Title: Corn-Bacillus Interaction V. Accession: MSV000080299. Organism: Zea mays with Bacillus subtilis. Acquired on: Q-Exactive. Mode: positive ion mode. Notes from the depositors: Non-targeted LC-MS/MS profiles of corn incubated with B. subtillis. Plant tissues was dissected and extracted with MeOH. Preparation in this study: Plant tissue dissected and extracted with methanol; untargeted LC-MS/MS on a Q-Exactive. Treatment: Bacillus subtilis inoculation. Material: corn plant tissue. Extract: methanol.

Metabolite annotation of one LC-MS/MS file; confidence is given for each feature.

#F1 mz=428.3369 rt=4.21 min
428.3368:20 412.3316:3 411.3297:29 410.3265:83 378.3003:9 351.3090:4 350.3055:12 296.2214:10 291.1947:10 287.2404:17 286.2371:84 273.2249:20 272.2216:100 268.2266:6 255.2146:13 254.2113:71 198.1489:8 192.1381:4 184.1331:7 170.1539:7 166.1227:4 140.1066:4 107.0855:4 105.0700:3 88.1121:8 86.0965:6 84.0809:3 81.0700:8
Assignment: Tentative composition C24H46NO5+.
Peaks: m/z 81.0700 C6H9+; m/z 86.0965 C5H12N+; m/z 88.1121 C5H14N+; m/z 107.0855 C8H11+; m/z 166.1227 C10H16NO+; m/z 170.1539 C10H20NO+; m/z 184.1331 C10H18NO2+; m/z 192.1381 C12H18NO+; m/z 198.1489 C11H20NO2+; m/z 254.2113 C15H28NO2+; m/z 268.2266 C16H30NO2+; m/z 272.2216 C15H30NO3+; m/z 286.2371 C16H32NO3+; m/z 296.2214 C17H30NO3+; m/z 350.3055 C22H40NO2+ (C2H6O3 lost); m/z 378.3003 C23H40NO3+ (CH6O2 lost); m/z 410.3265 C24H44NO4+ (H2O lost); m/z 428.3368 C24H46NO5+ (precursor)

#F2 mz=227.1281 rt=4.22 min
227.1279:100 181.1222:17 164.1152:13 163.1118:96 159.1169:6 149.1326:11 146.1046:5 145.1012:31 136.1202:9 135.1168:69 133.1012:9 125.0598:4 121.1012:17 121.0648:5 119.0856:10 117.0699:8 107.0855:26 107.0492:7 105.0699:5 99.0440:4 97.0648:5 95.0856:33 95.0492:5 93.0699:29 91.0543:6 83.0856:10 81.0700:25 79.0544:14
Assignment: Composition C12H19O4+; not identified further.
Peaks: m/z 79.0544 C6H7+; m/z 81.0700 C6H9+; m/z 83.0856 C6H11+; m/z 91.0543 C7H7+; m/z 93.0699 C7H9+; m/z 95.0492 C6H7O+; m/z 95.0856 C7H11+; m/z 97.0648 C6H9O+; m/z 99.0440 C5H7O2+; m/z 105.0699 C8H9+; m/z 107.0492 C7H7O+; m/z 107.0855 C8H11+; m/z 117.0699 C9H9+; m/z 119.0856 C9H11+; m/z 121.0648 C8H9O+; m/z 125.0598 C7H9O2+; m/z 133.1012 C10H13+ (C2H6O4 lost); m/z 135.1168 C10H15+ (C2H4O4 lost); m/z 145.1012 C11H13+ (CH6O4 lost); m/z 149.1326 C11H17+ (CH2O4 lost); m/z 163.1118 C11H15O+ (CH2O2 + H2O lost); m/z 181.1222 C11H17O2+ (CH2O2 lost); m/z 227.1279 C12H19O4+ (precursor)

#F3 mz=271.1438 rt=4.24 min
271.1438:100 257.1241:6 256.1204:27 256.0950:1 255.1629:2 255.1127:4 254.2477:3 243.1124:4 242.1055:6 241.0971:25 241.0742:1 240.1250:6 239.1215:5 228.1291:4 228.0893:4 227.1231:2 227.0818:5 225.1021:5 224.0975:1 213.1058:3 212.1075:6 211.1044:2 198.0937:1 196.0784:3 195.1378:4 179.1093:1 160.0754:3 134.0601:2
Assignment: Level 4: C16H19N2O2+.
Peaks: m/z 134.0601 C8H8NO+; m/z 160.0754 C10H10NO+; m/z 212.1075 C14H14NO+ (C2H5NO lost); m/z 225.1021 C14H13N2O+ (C2H6O lost); m/z 227.0818 C13H11N2O2+ (C3H8 lost); m/z 228.0893 C13H12N2O2+•; m/z 240.1250 C15H16N2O+•; m/z 241.0971 C14H13N2O2+ (C2H6 lost); m/z 242.1055 C14H14N2O2+•; m/z 243.1124 C14H15N2O2+ (C2H4 lost); m/z 255.1127 C15H15N2O2+ (CH4 lost); m/z 256.1204 C15H16N2O2+•; m/z 271.1438 C16H19N2O2+ (precursor)

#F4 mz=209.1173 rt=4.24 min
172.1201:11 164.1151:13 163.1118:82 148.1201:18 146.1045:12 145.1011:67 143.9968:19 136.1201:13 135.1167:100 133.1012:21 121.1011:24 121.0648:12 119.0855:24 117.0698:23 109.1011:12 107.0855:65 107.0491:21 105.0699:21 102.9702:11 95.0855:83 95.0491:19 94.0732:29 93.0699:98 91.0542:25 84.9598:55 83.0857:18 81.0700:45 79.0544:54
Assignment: Composition C12H17O3+; not identified further.
Peaks: m/z 79.0544 C6H7+; m/z 81.0700 C6H9+; m/z 83.0857 C6H11+; m/z 91.0542 C7H7+; m/z 93.0699 C7H9+; m/z 95.0491 C6H7O+; m/z 95.0855 C7H11+; m/z 105.0699 C8H9+; m/z 107.0491 C7H7O+; m/z 107.0855 C8H11+; m/z 109.1011 C8H13+; m/z 117.0698 C9H9+ (C3H8O3 lost); m/z 119.0855 C9H11+ (C3H6O3 lost); m/z 121.0648 C8H9O+ (C4H8O2 lost); m/z 133.1012 C10H13+ (C2H4O3 lost); m/z 135.1167 C10H15+ (C2H2O3 lost); m/z 145.1011 C11H13+ (CH2O2 + H2O lost); m/z 163.1118 C11H15O+ (CH2O2 lost)

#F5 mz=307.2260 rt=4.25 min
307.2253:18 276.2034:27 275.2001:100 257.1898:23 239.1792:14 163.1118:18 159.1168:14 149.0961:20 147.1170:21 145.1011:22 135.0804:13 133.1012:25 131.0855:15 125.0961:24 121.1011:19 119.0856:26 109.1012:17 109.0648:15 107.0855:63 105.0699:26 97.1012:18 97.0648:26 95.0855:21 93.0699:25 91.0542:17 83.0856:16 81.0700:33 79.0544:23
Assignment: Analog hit: FA 18:2;O3 | [M+H-2H2O]+ | delta +14.0157 | +CH2. Ion formula C19H31O3+. Probably one more CH2 (methylated form or homolog); the site is not known. The formula is firmer than the structure.
Peaks: m/z 79.0544 C6H7+; m/z 81.0700 C6H9+; m/z 83.0856 C6H11+; m/z 91.0542 C7H7+; m/z 93.0699 C7H9+; m/z 95.0855 C7H11+; m/z 97.0648 C6H9O+; m/z 97.1012 C7H13+; m/z 105.0699 C8H9+; m/z 107.0855 C8H11+; m/z 109.0648 C7H9O+; m/z 109.1012 C8H13+; m/z 119.0856 C9H11+; m/z 125.0961 C8H13O+; m/z 131.0855 C10H11+; m/z 133.1012 C10H13+; m/z 135.0804 C9H11O+; m/z 145.1011 C11H13+; m/z 147.1170 C11H15+; m/z 149.0961 C10H13O+; m/z 159.1168 C12H15+; m/z 163.1118 C11H15O+; m/z 239.1792 C18H23+ (CH8O3 lost); m/z 257.1898 C18H25O+ (CH6O2 lost); m/z 275.2001 C18H27O2+ (CH4O lost); m/z 307.2253 C19H31O3+ (precursor)

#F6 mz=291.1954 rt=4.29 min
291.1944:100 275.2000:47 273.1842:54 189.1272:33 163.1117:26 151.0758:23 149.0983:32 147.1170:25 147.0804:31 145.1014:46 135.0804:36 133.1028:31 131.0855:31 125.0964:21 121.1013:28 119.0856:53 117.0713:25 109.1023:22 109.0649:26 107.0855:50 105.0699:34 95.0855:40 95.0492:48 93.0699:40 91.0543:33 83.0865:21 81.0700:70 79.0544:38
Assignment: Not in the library, but it fragments like 8-[3-oxo-2-[(E)-pent-2-enyl]cyclopenten-1-yl]octanoic acid (CCC=CCC1=C(CCCCCCCC(=O)O)CCC1=O) offset by -2.0157 = -H2. That gives C18H26O3 ([M+H]+). Likely change: two fewer hydrogens (one more ring or double bond). The formula is firmer than the structure.
Peaks: m/z 79.0544 C6H7+; m/z 81.0700 C6H9+; m/z 91.0543 C7H7+; m/z 93.0699 C7H9+; m/z 95.0492 C6H7O+; m/z 95.0855 C7H11+; m/z 105.0699 C8H9+; m/z 107.0855 C8H11+; m/z 109.0649 C7H9O+; m/z 119.0856 C9H11+; m/z 131.0855 C10H11+; m/z 135.0804 C9H11O+; m/z 145.1014 C11H13+; m/z 147.0804 C10H11O+; m/z 147.1170 C11H15+; m/z 163.1117 C11H15O+; m/z 189.1272 C13H17O+; m/z 273.1842 C18H25O2+ (H2O lost); m/z 291.1944 C18H27O3+ (precursor)

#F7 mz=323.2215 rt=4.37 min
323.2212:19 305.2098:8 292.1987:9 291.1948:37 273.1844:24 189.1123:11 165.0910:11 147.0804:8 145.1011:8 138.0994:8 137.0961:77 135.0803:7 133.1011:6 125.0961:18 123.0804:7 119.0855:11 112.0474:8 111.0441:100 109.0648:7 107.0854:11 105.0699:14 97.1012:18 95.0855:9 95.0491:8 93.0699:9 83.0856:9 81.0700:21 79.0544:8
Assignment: Composition C19H31O4+; not identified further.
Peaks: m/z 79.0544 C6H7+; m/z 81.0700 C6H9+; m/z 83.0856 C6H11+; m/z 93.0699 C7H9+; m/z 95.0491 C6H7O+; m/z 95.0855 C7H11+; m/z 97.1012 C7H13+; m/z 105.0699 C8H9+; m/z 107.0854 C8H11+; m/z 109.0648 C7H9O+; m/z 111.0441 C6H7O2+; m/z 119.0855 C9H11+; m/z 123.0804 C8H11O+; m/z 125.0961 C8H13O+; m/z 133.1011 C10H13+; m/z 135.0803 C9H11O+; m/z 137.0961 C9H13O+; m/z 145.1011 C11H13+; m/z 147.0804 C10H11O+; m/z 165.0910 C10H13O2+; m/z 189.1123 C9H17O4+; m/z 273.1844 C18H25O2+ (CH6O2 lost); m/z 291.1948 C18H27O3+ (CH4O lost); m/z 305.2098 C19H29O3+ (H2O lost); m/z 323.2212 C19H31O4+ (precursor)

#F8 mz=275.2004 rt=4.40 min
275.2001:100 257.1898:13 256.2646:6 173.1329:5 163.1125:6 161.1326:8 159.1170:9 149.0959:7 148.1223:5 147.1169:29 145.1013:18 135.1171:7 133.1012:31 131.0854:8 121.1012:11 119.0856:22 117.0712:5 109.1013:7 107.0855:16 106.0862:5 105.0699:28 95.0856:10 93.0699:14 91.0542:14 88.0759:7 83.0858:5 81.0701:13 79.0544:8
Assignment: Composition C18H27O2+; not identified further.
Peaks: m/z 79.0544 C6H7+; m/z 81.0701 C6H9+; m/z 83.0858 C6H11+; m/z 91.0542 C7H7+; m/z 93.0699 C7H9+; m/z 95.0856 C7H11+; m/z 105.0699 C8H9+; m/z 107.0855 C8H11+; m/z 109.1013 C8H13+; m/z 119.0856 C9H11+; m/z 131.0854 C10H11+; m/z 133.1012 C10H13+; m/z 135.1171 C10H15+; m/z 145.1013 C11H13+; m/z 147.1169 C11H15+; m/z 149.0959 C10H13O+; m/z 159.1170 C12H15+; m/z 161.1326 C12H17+; m/z 163.1125 C11H15O+; m/z 173.1329 C13H17+; m/z 257.1898 C18H25O+ (H2O lost); m/z 275.2001 C18H27O2+ (precursor)

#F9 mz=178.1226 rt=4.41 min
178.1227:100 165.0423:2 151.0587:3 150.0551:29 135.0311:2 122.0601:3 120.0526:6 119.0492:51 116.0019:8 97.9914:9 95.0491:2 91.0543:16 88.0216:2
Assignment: Composition C11H16NO+; not identified further.
Peaks: m/z 91.0543 C7H7+ (C4H9NO lost); m/z 95.0491 C6H7O+ (C5H9N lost); m/z 119.0492 C8H7O+ (C3H9N lost); m/z 122.0601 C7H8NO+ (C4H8 lost); m/z 178.1227 C11H16NO+ (precursor)

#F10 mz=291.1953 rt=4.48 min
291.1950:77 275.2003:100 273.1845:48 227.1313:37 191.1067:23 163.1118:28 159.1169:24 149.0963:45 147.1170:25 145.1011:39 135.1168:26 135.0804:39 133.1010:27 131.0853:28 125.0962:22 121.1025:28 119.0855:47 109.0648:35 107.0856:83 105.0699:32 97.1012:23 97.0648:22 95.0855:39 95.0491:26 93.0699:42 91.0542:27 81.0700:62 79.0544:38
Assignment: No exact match. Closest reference: 8-[3-oxo-2-[(E)-pent-2-enyl]cyclopenten-1-yl]octanoic acid, CCC=CCC1=C(CCCCCCCC(=O)O)CCC1=O ([M+H]+ 293.2111), shifted by -2.0157 (-H2). So [M+H]+ of C18H26O3. The scaffold is a hypothesis.
Peaks: m/z 79.0544 C6H7+; m/z 81.0700 C6H9+; m/z 91.0542 C7H7+; m/z 93.0699 C7H9+; m/z 95.0491 C6H7O+; m/z 95.0855 C7H11+; m/z 97.0648 C6H9O+; m/z 105.0699 C8H9+; m/z 107.0856 C8H11+; m/z 109.0648 C7H9O+; m/z 119.0855 C9H11+; m/z 131.0853 C10H11+; m/z 133.1010 C10H13+; m/z 135.0804 C9H11O+; m/z 135.1168 C10H15+; m/z 145.1011 C11H13+; m/z 147.1170 C11H15+; m/z 149.0963 C10H13O+; m/z 159.1169 C12H15+; m/z 163.1118 C11H15O+; m/z 273.1845 C18H25O2+ (H2O lost); m/z 291.1950 C18H27O3+ (precursor)

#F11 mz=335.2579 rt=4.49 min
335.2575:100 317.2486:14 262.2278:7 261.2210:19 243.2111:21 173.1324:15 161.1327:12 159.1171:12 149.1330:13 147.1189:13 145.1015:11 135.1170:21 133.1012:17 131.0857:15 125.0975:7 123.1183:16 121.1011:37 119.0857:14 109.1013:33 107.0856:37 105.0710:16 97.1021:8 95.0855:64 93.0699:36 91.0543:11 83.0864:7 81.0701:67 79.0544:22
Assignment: Composition C21H35O3+; not identified further.
Peaks: m/z 79.0544 C6H7+; m/z 81.0701 C6H9+; m/z 83.0864 C6H11+; m/z 91.0543 C7H7+; m/z 93.0699 C7H9+; m/z 95.0855 C7H11+; m/z 97.1021 C7H13+; m/z 107.0856 C8H11+; m/z 109.1013 C8H13+; m/z 119.0857 C9H11+; m/z 131.0857 C10H11+; m/z 133.1012 C10H13+; m/z 135.1170 C10H15+; m/z 145.1015 C11H13+; m/z 149.1330 C11H17+; m/z 159.1171 C12H15+; m/z 161.1327 C12H17+; m/z 173.1324 C13H17+; m/z 243.2111 C18H27+ (C3H8O3 lost); m/z 261.2210 C18H29O+ (C3H6O2 lost); m/z 317.2486 C21H33O2+ (H2O lost); m/z 335.2575 C21H35O3+ (precursor)

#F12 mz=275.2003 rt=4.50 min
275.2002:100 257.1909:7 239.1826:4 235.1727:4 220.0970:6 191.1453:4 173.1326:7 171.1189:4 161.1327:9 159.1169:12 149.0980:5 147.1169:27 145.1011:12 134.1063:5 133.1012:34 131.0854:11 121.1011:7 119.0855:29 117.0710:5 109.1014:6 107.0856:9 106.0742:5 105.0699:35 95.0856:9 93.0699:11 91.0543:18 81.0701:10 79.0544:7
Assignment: Composition C18H27O2+; not identified further. Likely class: Fatty Acyls. Possibly formed in the source.
Peaks: m/z 79.0544 C6H7+; m/z 81.0701 C6H9+; m/z 91.0543 C7H7+; m/z 93.0699 C7H9+; m/z 95.0856 C7H11+; m/z 105.0699 C8H9+; m/z 107.0856 C8H11+; m/z 109.1014 C8H13+; m/z 119.0855 C9H11+; m/z 131.0854 C10H11+; m/z 133.1012 C10H13+; m/z 145.1011 C11H13+; m/z 147.1169 C11H15+; m/z 159.1169 C12H15+; m/z 161.1327 C12H17+; m/z 173.1326 C13H17+; m/z 257.1909 C18H25O+ (H2O lost); m/z 275.2002 C18H27O2+ (precursor)

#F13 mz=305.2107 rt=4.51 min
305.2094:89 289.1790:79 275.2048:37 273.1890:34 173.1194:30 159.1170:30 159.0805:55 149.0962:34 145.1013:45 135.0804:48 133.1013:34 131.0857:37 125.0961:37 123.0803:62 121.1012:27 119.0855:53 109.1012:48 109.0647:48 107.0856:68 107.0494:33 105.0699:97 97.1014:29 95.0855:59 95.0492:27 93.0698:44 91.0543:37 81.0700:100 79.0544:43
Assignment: Composition C19H29O3+; not identified further.
Peaks: m/z 79.0544 C6H7+; m/z 81.0700 C6H9+; m/z 91.0543 C7H7+; m/z 93.0698 C7H9+; m/z 95.0492 C6H7O+; m/z 95.0855 C7H11+; m/z 97.1014 C7H13+; m/z 105.0699 C8H9+; m/z 107.0494 C7H7O+; m/z 107.0856 C8H11+; m/z 109.0647 C7H9O+; m/z 109.1012 C8H13+; m/z 119.0855 C9H11+; m/z 123.0803 C8H11O+; m/z 125.0961 C8H13O+; m/z 131.0857 C10H11+; m/z 133.1013 C10H13+; m/z 135.0804 C9H11O+; m/z 145.1013 C11H13+; m/z 149.0962 C10H13O+; m/z 159.0805 C11H11O+; m/z 159.1170 C12H15+; m/z 289.1790 C18H25O3+ (CH4 lost); m/z 305.2094 C19H29O3+ (precursor)

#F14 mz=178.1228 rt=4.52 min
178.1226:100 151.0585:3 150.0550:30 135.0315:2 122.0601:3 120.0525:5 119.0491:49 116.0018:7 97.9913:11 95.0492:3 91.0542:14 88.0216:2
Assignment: Composition C11H16NO+; not identified further.
Peaks: m/z 91.0542 C7H7+ (C4H9NO lost); m/z 95.0492 C6H7O+ (C5H9N lost); m/z 119.0491 C8H7O+ (C3H9N lost); m/z 122.0601 C7H8NO+ (C4H8 lost); m/z 178.1226 C11H16NO+ (precursor)

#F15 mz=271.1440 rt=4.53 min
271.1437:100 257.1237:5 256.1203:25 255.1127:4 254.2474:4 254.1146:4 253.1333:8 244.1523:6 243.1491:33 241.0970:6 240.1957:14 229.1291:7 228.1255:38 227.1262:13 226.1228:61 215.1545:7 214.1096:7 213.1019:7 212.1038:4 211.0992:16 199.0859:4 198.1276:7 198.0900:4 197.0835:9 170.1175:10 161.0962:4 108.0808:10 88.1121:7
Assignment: Likely formula C16H18N2O2 ([M+H]+, ion C16H19N2O2+).
Peaks: m/z 108.0808 C7H10N+; m/z 161.0962 C11H13O+; m/z 197.0835 C13H11NO+•; m/z 198.1276 C14H16N+ (C2H3NO2 lost); m/z 199.0859 C12H11N2O+ (C4H8O lost); m/z 211.0992 C14H13NO+•; m/z 213.1019 C13H13N2O+ (C3H6O lost); m/z 214.1096 C13H14N2O+•; m/z 215.1545 C14H19N2+ (C2O2 lost); m/z 226.1228 C15H16NO+ (CH3NO lost); m/z 228.1255 C14H16N2O+•; m/z 241.0970 C14H13N2O2+ (C2H6 lost); m/z 243.1491 C15H19N2O+ (CO lost); m/z 253.1333 C16H17N2O+ (H2O lost); m/z 255.1127 C15H15N2O2+ (CH4 lost); m/z 256.1203 C15H16N2O2+•; m/z 271.1437 C16H19N2O2+ (precursor)

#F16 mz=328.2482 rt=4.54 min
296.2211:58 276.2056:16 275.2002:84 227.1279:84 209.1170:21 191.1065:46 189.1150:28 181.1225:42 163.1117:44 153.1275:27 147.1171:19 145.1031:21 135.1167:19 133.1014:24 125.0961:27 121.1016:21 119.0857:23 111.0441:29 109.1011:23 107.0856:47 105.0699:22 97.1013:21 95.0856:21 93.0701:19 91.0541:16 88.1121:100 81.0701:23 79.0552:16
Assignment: Composition C18H34NO4+; not identified further.
Peaks: m/z 79.0552 C6H7+; m/z 81.0701 C6H9+; m/z 88.1121 C5H14N+; m/z 91.0541 C7H7+; m/z 93.0701 C7H9+; m/z 95.0856 C7H11+; m/z 97.1013 C7H13+; m/z 105.0699 C8H9+; m/z 107.0856 C8H11+; m/z 109.1011 C8H13+; m/z 111.0441 C6H7O2+; m/z 119.0857 C9H11+; m/z 125.0961 C8H13O+; m/z 133.1014 C10H13+; m/z 135.1167 C10H15+; m/z 147.1171 C11H15+; m/z 153.1275 C10H17O+; m/z 163.1117 C11H15O+; m/z 181.1225 C11H17O2+; m/z 227.1279 C12H19O4+; m/z 275.2002 C18H27O2+ (2 H2O + NH3 lost); m/z 296.2211 C17H30NO3+ (CH4O lost)

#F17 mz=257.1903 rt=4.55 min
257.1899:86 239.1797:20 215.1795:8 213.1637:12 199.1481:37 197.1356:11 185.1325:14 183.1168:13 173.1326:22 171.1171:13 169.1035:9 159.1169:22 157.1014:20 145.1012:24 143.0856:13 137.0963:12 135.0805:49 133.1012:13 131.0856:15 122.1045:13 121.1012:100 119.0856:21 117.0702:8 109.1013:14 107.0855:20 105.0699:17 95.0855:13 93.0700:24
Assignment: Composition C18H25O+; not identified further.
Peaks: m/z 93.0700 C7H9+; m/z 95.0855 C7H11+; m/z 105.0699 C8H9+; m/z 107.0855 C8H11+; m/z 109.1013 C8H13+; m/z 117.0702 C9H9+; m/z 119.0856 C9H11+; m/z 131.0856 C10H11+; m/z 133.1012 C10H13+; m/z 135.0805 C9H11O+; m/z 137.0963 C9H13O+; m/z 143.0856 C11H11+; m/z 145.1012 C11H13+; m/z 157.1014 C12H13+; m/z 159.1169 C12H15+ (C6H10O lost); m/z 171.1171 C13H15+ (C5H10O lost); m/z 173.1326 C13H17+ (C5H8O lost); m/z 183.1168 C14H15+ (C4H10O lost); m/z 185.1325 C14H17+ (C4H8O lost); m/z 199.1481 C15H19+ (C3H6O lost); m/z 213.1637 C16H21+ (C2H4O lost); m/z 215.1795 C16H23+ (C2H2O lost); m/z 239.1797 C18H23+ (H2O lost); m/z 257.1899 C18H25O+ (precursor)

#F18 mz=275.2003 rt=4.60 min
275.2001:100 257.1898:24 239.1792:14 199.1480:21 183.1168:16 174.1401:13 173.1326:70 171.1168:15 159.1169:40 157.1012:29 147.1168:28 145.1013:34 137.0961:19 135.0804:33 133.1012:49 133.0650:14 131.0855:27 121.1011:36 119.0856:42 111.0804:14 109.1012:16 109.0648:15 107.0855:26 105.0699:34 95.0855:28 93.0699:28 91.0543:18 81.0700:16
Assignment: Composition C18H27O2+; not identified further. Likely class: Prenol lipids. Possibly formed in the source.
Peaks: m/z 81.0700 C6H9+; m/z 91.0543 C7H7+; m/z 93.0699 C7H9+; m/z 95.0855 C7H11+; m/z 105.0699 C8H9+; m/z 107.0855 C8H11+; m/z 109.0648 C7H9O+; m/z 109.1012 C8H13+; m/z 111.0804 C7H11O+; m/z 119.0856 C9H11+; m/z 131.0855 C10H11+; m/z 133.0650 C9H9O+; m/z 133.1012 C10H13+; m/z 135.0804 C9H11O+; m/z 137.0961 C9H13O+; m/z 145.1013 C11H13+; m/z 147.1168 C11H15+; m/z 157.1012 C12H13+; m/z 159.1169 C12H15+; m/z 171.1168 C13H15+; m/z 173.1326 C13H17+; m/z 174.1401 C13H18+•; m/z 199.1480 C15H19+ (C3H8O2 lost); m/z 239.1792 C18H23+ (2 H2O lost); m/z 257.1898 C18H25O+ (H2O lost); m/z 275.2001 C18H27O2+ (precursor)

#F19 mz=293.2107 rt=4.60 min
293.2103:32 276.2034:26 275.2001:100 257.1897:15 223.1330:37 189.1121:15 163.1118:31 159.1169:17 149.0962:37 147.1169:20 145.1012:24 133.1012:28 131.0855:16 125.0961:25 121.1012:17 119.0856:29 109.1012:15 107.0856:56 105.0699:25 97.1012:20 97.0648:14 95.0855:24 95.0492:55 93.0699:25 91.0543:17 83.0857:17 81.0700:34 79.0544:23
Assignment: Composition C18H29O3+; not identified further.
Peaks: m/z 79.0544 C6H7+; m/z 81.0700 C6H9+; m/z 83.0857 C6H11+; m/z 91.0543 C7H7+; m/z 93.0699 C7H9+; m/z 95.0492 C6H7O+; m/z 95.0855 C7H11+; m/z 97.0648 C6H9O+; m/z 97.1012 C7H13+; m/z 105.0699 C8H9+; m/z 107.0856 C8H11+; m/z 109.1012 C8H13+; m/z 119.0856 C9H11+; m/z 125.0961 C8H13O+; m/z 131.0855 C10H11+; m/z 133.1012 C10H13+; m/z 145.1012 C11H13+; m/z 147.1169 C11H15+; m/z 149.0962 C10H13O+; m/z 159.1169 C12H15+; m/z 163.1118 C11H15O+; m/z 223.1330 C13H19O3+ (C5H10 lost); m/z 257.1897 C18H25O+ (2 H2O lost); m/z 275.2001 C18H27O2+ (H2O lost); m/z 293.2103 C18H29O3+ (precursor)

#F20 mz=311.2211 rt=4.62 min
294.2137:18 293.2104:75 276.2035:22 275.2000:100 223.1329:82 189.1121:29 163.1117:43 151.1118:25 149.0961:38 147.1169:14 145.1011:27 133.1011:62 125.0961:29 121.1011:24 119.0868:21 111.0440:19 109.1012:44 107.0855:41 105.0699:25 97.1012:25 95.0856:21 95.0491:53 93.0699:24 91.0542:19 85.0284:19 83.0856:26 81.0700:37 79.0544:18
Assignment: Composition C18H31O4+; not identified further. Likely class: Fatty Acyls.
Peaks: m/z 79.0544 C6H7+; m/z 81.0700 C6H9+; m/z 83.0856 C6H11+; m/z 85.0284 C4H5O2+; m/z 91.0542 C7H7+; m/z 93.0699 C7H9+; m/z 95.0491 C6H7O+; m/z 95.0856 C7H11+; m/z 97.1012 C7H13+; m/z 105.0699 C8H9+; m/z 107.0855 C8H11+; m/z 109.1012 C8H13+; m/z 111.0440 C6H7O2+; m/z 125.0961 C8H13O+; m/z 133.1011 C10H13+; m/z 145.1011 C11H13+; m/z 147.1169 C11H15+; m/z 149.0961 C10H13O+; m/z 151.1118 C10H15O+; m/z 163.1117 C11H15O+; m/z 189.1121 C9H17O4+; m/z 223.1329 C13H19O3+ (C5H12O lost); m/z 275.2000 C18H27O2+ (2 H2O lost); m/z 293.2104 C18H29O3+ (H2O lost)
